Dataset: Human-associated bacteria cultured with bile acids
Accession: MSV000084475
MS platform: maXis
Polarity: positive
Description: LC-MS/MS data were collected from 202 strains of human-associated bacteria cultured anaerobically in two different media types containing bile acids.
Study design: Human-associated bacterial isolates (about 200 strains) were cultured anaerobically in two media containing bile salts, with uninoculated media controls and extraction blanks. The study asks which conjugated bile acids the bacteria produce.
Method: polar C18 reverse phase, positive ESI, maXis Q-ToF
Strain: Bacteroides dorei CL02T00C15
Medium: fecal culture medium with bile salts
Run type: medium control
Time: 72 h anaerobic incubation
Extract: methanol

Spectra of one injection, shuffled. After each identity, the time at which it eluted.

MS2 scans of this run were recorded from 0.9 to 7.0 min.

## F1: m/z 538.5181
79.0520 3
88.0731 3
90.9746 2
123.1155 3
158.9614 2
200.9486 13
252.2644 10
253.2706 4
256.2617 2
262.2615 3
264.2679 100 C18H34N+
264.9252 3
265.2706 11
277.1000 2
282.2777 11 C18H36NO+
283.2792 3
311.2976 2
Assignment: Level 3: Cer 18:1;O2/16:0 | C34H67NO3 | [M+H]+. Observed at 408 s.

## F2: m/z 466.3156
76.0380 24
81.0677 9
121.0999 11
145.1007 15 C11H13+
147.1148 12
157.1018 12 C12H13+
158.0804 26 C7H12NO3+
159.1154 22
185.1330 10 C14H17+
199.1490 18 C15H19+
209.1294 25
210.1347 9
211.1475 20 C16H19+
213.1622 27
223.1484 13 C17H19+
225.1620 12
227.1423 27 C16H19O+
227.1790 24 C17H23+
241.1943 13 C18H25+
277.1915 10
318.2065 9
319.2422 53 C24H31+
320.2462 18
337.2522 91 C24H33O+
338.2552 27
355.2640 9
412.2843 100 C26H38NO3+
413.2899 25
Assignment: [M+H]+ of C26H43NO6. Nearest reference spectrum glycocholic acid, CC(CCC(=O)NCC(=O)O)C1CCC2C3C(O)CC4CC(O)CCC4(C)C3CC(O)C12C; the fit is partial, so an isomer is as likely. Class: Steroids and steroid derivatives. Observed at 253 s.

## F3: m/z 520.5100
90.9744 8
95.0871 7
123.1166 10 C9H15+
226.9515 7
234.0807 5
252.2740 27
256.2540 5
264.2663 100
265.2679 46
279.2780 10
280.3289 9
282.2809 44
283.2976 9
303.1171 5
315.0916 8
317.2983 8
319.1959 7
320.8828 9
383.1713 7
400.3310 7
405.1823 7
455.2642 5
465.2392 7
477.9014 14
509.3984 6
517.3513 16
518.2734 7
518.3137 7
Assignment: [M+H-H2O]+ of Cer 18:1;O2/16:0, C34H67NO3 (rule-based lipid annotation). Double-bond positions are not determined. Observed at 411 s.

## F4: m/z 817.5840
245.1527 3
319.2397 2
337.2513 3
355.2625 100 C24H35O2+
356.2654 24
357.2676 4
373.2733 48 C24H37O3+
374.2756 11
Assignment: Ion formula C48H81O10+; adduct and structure open. Likely class: Steroids and steroid derivatives. Observed at 290 s.

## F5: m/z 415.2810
95.0845 2 C7H11+
107.0845 2
109.1004 3 C8H13+
110.1022 1
119.0838 2
131.0838 1
135.1148 3
147.1157 2
149.1299 3
161.1278 3
175.1433 2
186.1372 1
201.1620 3
209.1513 2 C11H22NaO2+
215.1804 3 C16H23+
221.1521 2 C12H22NaO2+
226.1607 2
263.1991 2
275.2020 1 C18H27O2+
301.2110 1
340.2738 1 C22H37NaO+•
357.2771 10
358.2784 3
395.2267 2
396.2201 1
411.2045 1
413.2377 5
415.2811 100 C24H40NaO4+ (precursor)
Assignment: Ion formula C24H40NaO4+; adduct and structure open. Likely class: Steroids and steroid derivatives. Possibly formed in the source. Observed at 353 s.

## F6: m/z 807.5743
357.2780 5
415.2811 100 C24H40NaO4+
416.2847 26
417.2880 4
433.2914 17
434.2958 5
Assignment: Ion formula C48H80NaO8+; adduct and structure open. Likely class: Steroids and steroid derivatives. Observed at 353 s.

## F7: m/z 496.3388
80.8804 8
104.1048 38
105.0719 8
120.0799 5 C8H10N+
158.9606 14
166.0614 8
184.0735 100 C5H15NO4P+
185.0698 12
186.0737 3
200.1222 6
204.0600 8
232.9050 4
234.9232 8
246.8646 5
254.8964 6
258.0995 5
274.9068 4
278.1820 5
290.1447 7
359.1607 6
366.8985 4
411.1550 5
417.1649 6
437.2631 4
453.3116 7
478.3241 10
Assignment: Ion formula C24H51NO7P+; adduct and structure open. Likely class: Glycerophospholipids. Observed at 371 s.

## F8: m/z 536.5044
83.0850 3
88.0742 4
102.0928 5
128.9509 2
129.9514 2
158.9624 3
200.9497 10
214.9888 3
252.2664 16
253.2766 5
256.2628 41 C16H34NO+
264.2684 100 C18H34N+
265.2715 22
266.2756 4
274.2751 5 C16H36NO2+
282.2794 19 C18H36NO+
283.2707 7
284.2922 14
285.2949 3
311.2936 19 C20H39O2+
352.8376 2
381.1299 2
Assignment: Lipid: Cer 18:1;O2/16:1 (C34H65NO3, [M+H]+). Observed at 414 s.

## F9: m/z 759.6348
86.0963 13 C5H12N+
104.1015 3
138.0558 3
158.9572 2
184.0431 2
184.0724 100 C5H15NO4P+
185.0738 6
200.9480 5
216.9145 3
226.9524 6
294.8616 3
306.9158 3
312.1994 3
350.8173 3
366.1932 3
419.1764 13
420.1996 3
421.2366 3
422.2298 3
458.8889 3
498.8911 2
528.9965 2
561.1328 2
574.8347 2
597.9717 2
652.9247 2
691.4308 2
757.6070 3
Assignment: Lipid: SM 38:1;O2 (C43H87N2O6P, [M+H]+). Observed at 389 s.
